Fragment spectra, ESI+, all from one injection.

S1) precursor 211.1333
> 60 %: 105.0337 [C7H5O+] 149.0600 [C9H9O2+]
5–25 %: 55.0547 [C4H7+] 67.0546 [C5H7+] 69.0702 [C5H9+] 79.0544 [C6H7+] 81.0337 [C5H5O+] 81.0701 [C6H9+] 83.0493 [C5H7O+] 83.0857 [C6H11+] 91.0543 [C7H7+] 93.0700 [C7H9+] 95.0492 [C6H7O+] 95.0856 [C7H11+] 97.0650 [C6H9O+] 97.1012 [C7H13+] 99.0442 [C5H7O2+] 105.0700 [C8H9+] 106.0370 107.0857 [C8H11+] 109.1014 [C8H13+] 111.0806 [C7H11O+] 119.0858 [C9H11+] 121.1014 [C9H13+] 131.0859 [C10H11+] 133.1015 [C10H13+] 135.1173 [C10H15+] 147.1172 [C11H15+] 149.1327 [C11H17+] 150.0633 157.1013 [C12H13+] 159.1169 175.1121 [C12H15O+] 175.1485 193.1229 [C12H17O2+] 211.1332 [precursor]
Which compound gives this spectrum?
The ion is C12H19O3+. Estimated probability 1.00. Retention time: 4.1 min.

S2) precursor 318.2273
> 60 %: 237.1852 [C15H25O2+]
25–60 %: 81.0701 [C6H9+] 95.0856 [C7H11+] 109.1014 [C8H13+] 125.0966 [C8H13O+] 135.1172 [C10H15+] 201.1644 [C15H21+] 219.1746 [C15H23O+] 265.1802 [C16H25O3+] 283.1907 [C16H27O4+]
5–25 %: 55.0548 [C4H7+] 67.0547 [C5H7+] 71.0859 [C5H11+] 83.0857 [C6H11+] 93.0701 [C7H9+] 97.1012 [C7H13+] 99.0442 [C5H7O2+] 107.0858 [C8H11+] 111.0808 [C7H11O+] 119.0859 [C9H11+] 121.1015 [C9H13+] 123.0807 [C8H11O+] 123.1173 [C9H15+] 127.0758 [C7H11O2+] 133.1016 [C10H13+] 137.0968 [C9H13O+] 139.0759 [C8H11O2+] 145.1017 [C11H13+] 153.0912 [C9H13O2+] 155.1071 [C9H15O2+] 167.1069 [C10H15O2+] 202.1677 220.1782 238.1883 247.1696 [C16H23O2+] 286.1442
Which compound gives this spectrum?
Likely formula C16H28O5 ([M+NH4]+, ion C16H32NO5+). Estimated probability 0.97. Retention time: 4.2 min.

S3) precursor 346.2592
> 60 %: 95.0856 [C7H11+] 109.1014 [C8H13+] 155.1069 [C9H15O2+] 173.1177 [C9H17O3+] 293.2118 [C18H29O3+]
25–60 %: 67.0546 [C5H7+] 79.0545 [C6H7+] 81.0701 [C6H9+] 83.0857 [C6H11+] 93.0700 [C7H9+] 97.1014 [C7H13+] 99.0805 [C6H11O+] 107.0857 [C8H11+] 111.0806 [C7H11O+] 119.0858 [C9H11+] 121.1015 [C9H13+] 123.0807 [C8H11O+] 125.0965 [C8H13O+] 133.1016 [C10H13+] 139.1123 [C9H15O+] 141.0915 [C8H13O2+] 157.1226 [C9H17O2+] 167.1069 [C10H15O2+] 175.0969 [C8H15O4+] 195.1387 211.1333 275.2005 [C18H27O2+] 311.2219 [C18H31O4+]
5–25 %: 69.0702 [C5H9+] 149.1326 [C11H17+] 151.1122 [C10H15O+] 163.1121 [C11H15O+] 177.1278 [C12H17O+] 277.2165 294.2144 295.2270
What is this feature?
Likely formula C18H32O5 ([M+NH4]+, ion C18H36NO5+). Likely class: Fatty Acyls. Estimated probability 0.93. Retention time: 4.2 min.

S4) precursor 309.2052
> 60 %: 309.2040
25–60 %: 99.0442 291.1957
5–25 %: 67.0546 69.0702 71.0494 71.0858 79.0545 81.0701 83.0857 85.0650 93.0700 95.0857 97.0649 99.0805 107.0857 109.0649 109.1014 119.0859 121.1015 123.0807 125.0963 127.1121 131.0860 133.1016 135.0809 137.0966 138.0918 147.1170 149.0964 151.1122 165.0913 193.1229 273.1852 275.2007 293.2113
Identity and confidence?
No annotation. Retention time: 4.2 min.

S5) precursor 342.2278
> 60 %: 137.0965 [C9H13O+] 240.2324 [C15H30NO+] 289.1800 [C18H25O3+] 342.2271 [precursor]
25–60 %: 67.0546 [C5H7+] 81.0701 [C6H9+] 89.0598 93.0700 [C7H9+] 95.0856 [C7H11+] 99.0806 [C6H11O+] 107.0856 [C8H11+] 109.1013 [C8H13+] 119.0858 [C9H11+] 121.1013 [C9H13+] 123.0807 [C8H11O+] 125.0965 [C8H13O+] 133.0865 149.0598 [C9H9O2+] 153.0911 [C9H13O2+] 163.0754 [C10H11O2+] 170.1178 [C9H16NO2+] 271.1697 [C18H23O2+] 291.1961
5–25 %: 79.0545 [C6H7+] 91.0543 [C7H7+] 105.0337 [C7H5O+] 109.0651 [C7H9O+] 111.0806 [C7H11O+] 133.1016 [C10H13+] 135.0808 [C9H11O+] 189.1127 [C9H17O4+] 261.1852 [C17H25O2+] 273.1855 298.2381 [C17H32NO3+] 307.1903 [C18H27O4+] 309.2066
Annotation?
The ion is C18H32NO5+. Estimated probability 0.99. Retention time: 4.3 min.

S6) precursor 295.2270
> 60 %: 67.0546 [C5H7+] 81.0701 [C6H9+] 93.0699 [C7H9+] 95.0856 [C7H11+] 107.0857 [C8H11+] 109.1014 [C8H13+] 121.1014 [C9H13+] 135.1173 [C10H15+] 163.0755 277.2162 [C18H29O2+]
25–60 %: 55.0547 [C4H7+] 57.0704 [C4H9+] 69.0702 [C5H9+] 71.0859 [C5H11+] 79.0545 [C6H7+] 83.0857 [C6H11+] 85.0649 [C5H9O+] 97.1013 [C7H13+] 99.0805 [C6H11O+] 105.0336 [C7H5O+] 105.0701 [C8H9+] 109.0650 [C7H9O+] 119.0858 [C9H11+] 123.0807 [C8H11O+] 125.0965 [C8H13O+] 133.1015 [C10H13+] 137.0966 [C9H13O+] 147.1174 [C11H15+] 149.1327 [C11H17+] 151.1121 [C10H15O+] 161.1325 [C12H17+] 171.1382 [C10H19O2+] 177.1644 [C13H21+] 209.1174 [C12H17O3+] 259.2055 [C18H27O+] 295.2274 [precursor]
Best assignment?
The ion is C18H31O3+. Estimated probability 1.00. Retention time: 4.3 min.

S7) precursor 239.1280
> 60 %: 105.0337 [C7H5O+] 163.0755 [C10H11O2+]
25–60 %: 59.0496 [C3H7O+] 89.0598 [C4H9O2+]
5–25 %: 81.0700 [C6H9+] 93.0699 [C7H9+] 95.0857 [C7H11+] 100.1122 106.0371 121.1014 [C9H13+] 123.0805 [C8H11O+] 133.0863 [C6H13O3+] 164.0789
≤ 5 %: 57.0340 69.0702 [C5H9+] 71.0859 73.0287 [C3H5O2+] 79.0545 83.0857 91.0542 95.0492 [C6H7O+] 99.0806 107.0857 109.1014 111.0441 119.0858 [C9H11+] 125.0964 135.1174 137.0966 145.1015 163.1119 [C11H15O+] 177.1640 195.1233 203.1436 223.1696 227.1282
Which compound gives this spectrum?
Likely formula C13H18O4 ([M+H]+, ion C13H19O4+). Likely class: Benzene and substituted derivatives. Estimated probability 0.96. Retention time: 4.3 min.
Possible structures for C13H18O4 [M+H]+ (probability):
10% 1-(2-hydroxypropoxy)propan-2-yl benzoate, CC(O)COCC(C)OC(=O)c1ccccc1
90% not listed

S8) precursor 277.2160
> 60 %: 67.0546 [C5H7+] 81.0701 [C6H9+] 93.0700 [C7H9+] 95.0856 [C7H11+] 109.1014 [C8H13+] 121.1015 [C9H13+] 135.1172 [C10H15+] 277.2164 [precursor]
25–60 %: 69.0702 [C5H9+] 79.0545 [C6H7+] 107.0857 [C8H11+] 119.0858 [C9H11+] 123.1171 [C9H15+] 131.0860 [C10H11+] 133.1015 [C10H13+] 149.1329 [C11H17+] 219.0573
5–25 %: 57.0704 [C4H9+] 71.0859 [C5H11+] 83.0856 [C6H11+] 91.0543 [C7H7+] 97.0649 [C6H9O+] 97.1012 [C7H13+] 99.0442 [C5H7O2+] 109.0650 [C7H9O+] 123.0806 [C8H11O+] 125.0965 [C8H13O+] 145.1015 [C11H13+] 147.1171 [C11H15+] 149.0235 151.1121 [C10H15O+] 159.1172 [C12H15+] 161.1327 [C12H17+] 171.1385 [C10H19O2+] 177.1642 [C13H21+] 204.0439
Identity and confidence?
The ion is C18H29O2+. Estimated probability 1.00. Retention time: 4.3 min.

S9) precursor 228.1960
> 60 %: 95.0856 [C7H11+] 109.1014 [C8H13+] 175.1485 [C13H19+]
25–60 %: 69.0702 [C5H9+] 81.0700 [C6H9+] 83.0857 [C6H11+] 97.1012 [C7H13+] 133.1015 [C10H13+] 147.1171 [C11H15+] 149.0599 193.1593 [C13H21O+]
5–25 %: 55.0547 [C4H7+] 67.0546 [C5H7+] 71.0494 [C4H7O+] 79.0545 [C6H7+] 85.0650 [C5H9O+] 91.0544 [C7H7+] 93.0700 [C7H9+] 96.0890 97.0649 [C6H9O+] 99.0441 [C5H7O2+] 105.0338 105.0699 [C8H9+] 107.0857 [C8H11+] 111.0807 [C7H11O+] 119.0858 [C9H11+] 123.0809 [C8H11O+] 123.1171 [C9H15+] 137.0964 151.1486 [C11H19+] 165.1277 [C11H17O+] 176.1523 193.1230 211.1702 [C13H23O2+] 212.0659 228.1959 [precursor]
Which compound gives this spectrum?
The ion is C13H26NO2+. Likely class: Fatty Acyls. Estimated probability 1.00. Retention time: 4.4 min.

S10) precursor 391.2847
> 60 %: 149.0235 [C8H5O3+] 327.2684 [C23H35O+]
25–60 %: 215.1796 [C16H23+] 355.2633 [C24H35O2+] 373.2739 [C24H37O3+]
5–25 %: 57.0704 [C4H9+] 71.0858 [C5H11+] 81.0700 [C6H9+] 93.0699 [C7H9+] 95.0856 [C7H11+] 105.0701 [C8H9+] 107.0857 [C8H11+] 109.1014 [C8H13+] 113.0599 [C6H9O2+] 119.0858 [C9H11+] 121.1014 [C9H13+] 133.1015 [C10H13+] 135.1172 [C10H15+] 145.1014 [C11H13+] 147.1171 [C11H15+] 149.1327 [C11H17+] 150.0268 159.1168 [C12H15+] 161.1326 [C12H17+] 167.0341 [C8H7O4+] 199.1485 [C15H19+] 201.1643 [C15H21+] 213.1641 [C16H21+] 216.1831 261.1852 [C17H25O2+] 309.2576 [C23H33+] 319.2423 [C24H31+] 328.2716 337.2527 [C24H33O+] 356.2667 374.2773
Best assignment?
The ion is C24H39O4+. Likely class: Steroids and steroid derivatives. Estimated probability 1.00. Retention time: 4.4 min.
Possible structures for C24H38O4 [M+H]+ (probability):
7% CC(CCC(=O)O)C1CCC2C3CCC4CCCCC4(C)C3C(=O)C(O)C12C
5% 3beta-Hydroxy-11-oxo-5beta-cholan-24-oic Acid, CC(CCC(=O)O)C1CCC2C3CCC4CC(O)CCC4(C)C3C(=O)CC12C
4% 12-Ketolithocholic acid, CC(CCC(=O)O)C1CCC2C3CCC4CC(O)CCC4(C)C3CC(=O)C12C
4% CCC(=CC1CCC2(O)C3CCC4CC(O)CCC4(C)C3CCC12C)C(=O)O
80% not listed

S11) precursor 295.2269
> 60 %: 81.0701 [C6H9+] 95.0856 [C7H11+] 121.1014 [C9H13+] 177.1640 [C13H21+]
25–60 %: 67.0546 [C5H7+] 69.0702 [C5H9+] 93.0699 [C7H9+] 107.0856 [C8H11+] 109.1014 [C8H13+] 135.1171 [C10H15+] 149.1327 [C11H17+] 277.2162 [C18H29O2+] 279.2321
5–25 %: 57.0703 [C4H9+] 71.0858 [C5H11+] 83.0857 [C6H11+] 85.0649 [C5H9O+] 97.1013 [C7H13+] 99.0805 [C6H11O+] 113.0962 [C7H13O+] 119.0858 [C9H11+] 123.0806 [C8H11O+] 123.1171 [C9H15+] 125.0964 [C8H13O+] 127.1121 [C8H15O+] 133.1015 [C10H13+] 137.0964 [C9H13O+] 137.1329 [C10H17+] 139.1122 [C9H15O+] 147.1171 [C11H15+] 151.1120 [C10H15O+] 159.1169 [C12H15+] 161.1324 [C12H17+] 178.1676 261.2212 295.2265 [precursor]
Which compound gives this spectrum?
The ion is C18H31O3+. Estimated probability 1.00. Retention time: 4.5 min.

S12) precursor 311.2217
> 60 %: 275.2007 [C18H27O2+] 293.2113 [C18H29O3+]
25–60 %: 55.0547 [C4H7+] 57.0704 [C4H9+] 67.0546 [C5H7+] 79.0544 [C6H7+] 81.0700 [C6H9+] 83.0857 [C6H11+] 85.0649 [C5H9O+] 93.0700 [C7H9+] 95.0856 [C7H11+] 97.1013 [C7H13+] 107.0857 [C8H11+] 109.1014 [C8H13+] 121.1014 [C9H13+] 125.0964 [C8H13O+] 147.1171 [C11H15+]
5–25 %: 69.0702 [C5H9+] 71.0858 [C5H11+] 91.0542 [C7H7+] 105.0701 [C8H9+] 119.0858 [C9H11+] 123.1170 [C9H15+] 131.0859 [C10H11+] 133.1016 [C10H13+] 139.1122 [C9H15O+] 149.0962 [C10H13O+] 153.0911 [C9H13O2+] 159.1169 [C12H15+] 163.1119 [C11H15O+] 167.1070 [C10H15O2+] 189.1124 [C9H17O4+] 276.2044 277.2168 294.2158 311.2202 [precursor]
What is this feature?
The ion is C18H31O4+. Estimated probability 1.00. Retention time: 4.5 min.

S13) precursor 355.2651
> 60 %: 355.2646 [precursor]
25–60 %: 67.0547 [C5H7+] 81.0700 [C6H9+] 93.0699 [C7H9+] 95.0856 [C7H11+] 107.0857 [C8H11+] 109.1014 [C8H13+] 119.0858 [C9H11+] 121.1014 [C9H13+] 133.1014 [C10H13+] 137.0965 [C9H13O+] 145.1016 [C11H13+] 147.1170 [C11H15+] 161.1328 [C12H17+] 167.1066 [C10H15O2+] 275.2002 [C18H27O2+] 309.2581 [C23H33+] 337.2531 [C24H33O+]
5–25 %: 85.0650 [C5H9O+] 99.0443 [C5H7O2+] 105.0702 [C8H9+] 111.0807 [C7H11O+] 123.0811 [C8H11O+] 125.0968 [C8H13O+] 135.1175 [C10H15+] 149.1329 [C11H17+] 151.1122 [C10H15O+] 159.1172 [C12H15+] 163.0758 [C10H11O2+] 168.1024 199.1491 [C15H19+] 201.1645 [C15H21+] 215.1801 [C16H23+] 259.1698 [C17H23O2+] 293.2120 303.1961
Identity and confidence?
The ion is C24H35O2+. Estimated probability 1.00. Retention time: 4.5 min.

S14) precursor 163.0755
> 60 %: 105.0337 [C7H5O+]
5–25 %: 55.0548 [C4H7+] 57.0704 89.0598 106.0370 113.9641 163.0755 [precursor]
≤ 5 %: 57.0339 59.0497 61.0288 62.9821 69.0339 [C4H5O+] 71.0496 81.0701 82.0140 83.0493 83.0858 84.0446 85.0286 89.9182 91.0544 95.0492 99.0438 100.0244 107.0705 107.0857 110.0602 111.0442 116.0708 119.0860 121.1015 131.9745 139.9826 144.0662 145.1017 146.0814
Annotation?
Likely formula C10H10O2 ([M+H]+, ion C10H11O2+). Estimated probability 0.99. Retention time: 4.5 min.
Possible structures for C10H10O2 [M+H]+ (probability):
25% Benzoylacetone, CC(=O)CC(=O)c1ccccc1
24% Allyl benzoate, C=CCOC(=O)c1ccccc1
8% 1-hexa-1,3,5-triynoxybutan-2-ol, C#CC#CC#COCC(O)CC
7% 3-hydroxy-1-phenylbut-3-en-1-one, C=C(O)CC(=O)c1ccccc1
36% not listed

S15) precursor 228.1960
> 60 %: 58.0656 [C3H8N+] 95.0856 [C7H11+] 109.1014 [C8H13+] 175.1484 [C13H19+]
25–60 %: 67.0546 [C5H7+] 69.0702 [C5H9+] 81.0700 [C6H9+] 83.0857 [C6H11+] 119.0858 [C9H11+] 149.0599 193.1594 [C13H21O+]
5–25 %: 55.0548 [C4H7+] 57.0704 [C4H9+] 62.0605 [C2H8NO+] 71.0494 [C4H7O+] 71.0858 [C5H11+] 79.0544 [C6H7+] 85.0649 [C5H9O+] 93.0700 [C7H9+] 97.0649 [C6H9O+] 97.1014 [C7H13+] 105.0701 [C8H9+] 107.0856 [C8H11+] 111.0806 [C7H11O+] 121.1014 [C9H13+] 123.0807 [C8H11O+] 123.1170 [C9H15+] 130.1230 [C7H16NO+] 133.1017 [C10H13+] 147.1170 [C11H15+] 151.1118 [C10H15O+] 151.1484 [C11H19+] 176.1520 211.1694 [C13H23O2+] 212.2378 228.1962 [precursor]
What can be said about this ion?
The ion is C13H26NO2+. Likely class: Fatty Acyls. Estimated probability 1.00. Retention time: 4.5 min.

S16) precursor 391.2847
> 60 %: 149.0236 [C8H5O3+]
25–60 %: 327.2685 [C23H35O+] 355.2635 [C24H35O2+] 373.2741 [C24H37O3+]
5–25 %: 57.0704 71.0859 93.0700 95.0856 [C7H11+] 107.0857 [C8H11+] 109.1015 [C8H13+] 121.1015 [C9H13+] 135.1172 145.1015 [C11H13+] 147.1172 [C11H15+] 149.1328 [C11H17+] 150.0267 159.1170 [C12H15+] 161.1325 [C12H17+] 167.0341 [C8H7O4+] 215.1796 [C16H23+] 309.2580 [C23H33+] 310.2614 328.2720 337.2531 [C24H33O+] 338.2564 356.2672 357.2796 374.2780
≤ 5 %: 81.0701 [C6H9+] 125.0964 133.1016 [C10H13+] 199.1486 [C15H19+] 201.1646 [C15H21+] 213.1636 [C16H21+] 245.1539 [C16H21O2+] 319.2429 [C24H31+]
What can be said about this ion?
Formula C24H38O4, ion [M+H]+. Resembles 12-Ketolithocholic acid (CC(CCC(=O)O)C1CCC2C3CCC4CC(O)CCC4(C)C3CC(=O)C12C) but not peak for peak; possibly an isomer. Class: Steroids and steroid derivatives. Retention time: 4.6 min.

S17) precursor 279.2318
> 60 %: 67.0546 [C5H7+] 81.0701 [C6H9+] 95.0856 [C7H11+]
25–60 %: 93.0699 [C7H9+] 107.0857 [C8H11+] 109.1014 [C8H13+] 121.1014 [C9H13+] 123.1172 [C9H15+] 135.1172 [C10H15+] 279.2320 [precursor]
5–25 %: 55.0548 [C4H7+] 57.0704 [C4H9+] 69.0703 [C5H9+] 71.0860 [C5H11+] 79.0544 [C6H7+] 83.0858 [C6H11+] 89.0599 91.0544 [C7H7+] 97.1015 [C7H13+] 101.0601 [C5H9O2+] 105.0338 [C7H5O+] 119.0860 [C9H11+] 131.0861 [C10H11+] 133.1015 [C10H13+] 135.0811 [C9H11O+] 137.1333 [C10H17+] 145.1019 [C11H13+] 149.0964 [C10H13O+] 159.1173 163.0753 163.1120 [C11H15O+] 173.1329 193.1234 [C12H17O2+] 243.2115 [C18H27+] 260.2379 261.2218 [C18H29O+]
Which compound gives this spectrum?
The ion is C18H31O2+. Likely class: Fatty Acyls. Estimated probability 1.00. Retention time: 4.7 min.

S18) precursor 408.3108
> 60 %: 309.2578 [C23H33+] 355.2633 [C24H35O2+] 373.2739 [C24H37O3+]
25–60 %: 145.1015 [C11H13+] 310.2612 337.2527 [C24H33O+] 374.2773
5–25 %: 81.0700 [C6H9+] 107.0856 [C8H11+] 109.1013 [C8H13+] 147.1171 [C11H15+] 149.1327 [C11H17+] 161.1325 [C12H17+] 199.1486 [C15H19+] 201.1644 [C15H21+] 213.1640 [C16H21+] 215.1796 [C16H23+] 245.1537 319.2420 327.2684 338.2560 356.2667 391.2844 [C24H39O4+] 392.2879
≤ 5 %: 95.0855 [C7H11+] 119.0858 [C9H11+] 121.1014 [C9H13+] 133.1015 [C10H13+] 135.1171 [C10H15+] 146.1046 159.1168 [C12H15+] 163.1481 [C12H19+] 185.1331 [C14H17+] 227.1795 255.1746 259.1695
What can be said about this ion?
Tentative: 12-Ketolithocholic acid (C24H38O4, [M+NH4]+), O=C1CC2C(CCC3CC(O)CCC32C)C2CCC(C(C)CCC(=O)O)C12C, or a close isomer. (Steroids and steroid derivatives). Retention time: 4.7 min.

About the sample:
Source: Homo sapiens
Acquired on: Q Exactive
Study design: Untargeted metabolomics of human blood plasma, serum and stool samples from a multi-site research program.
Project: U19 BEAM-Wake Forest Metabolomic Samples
Tags: Serum, Plasma, Fecal
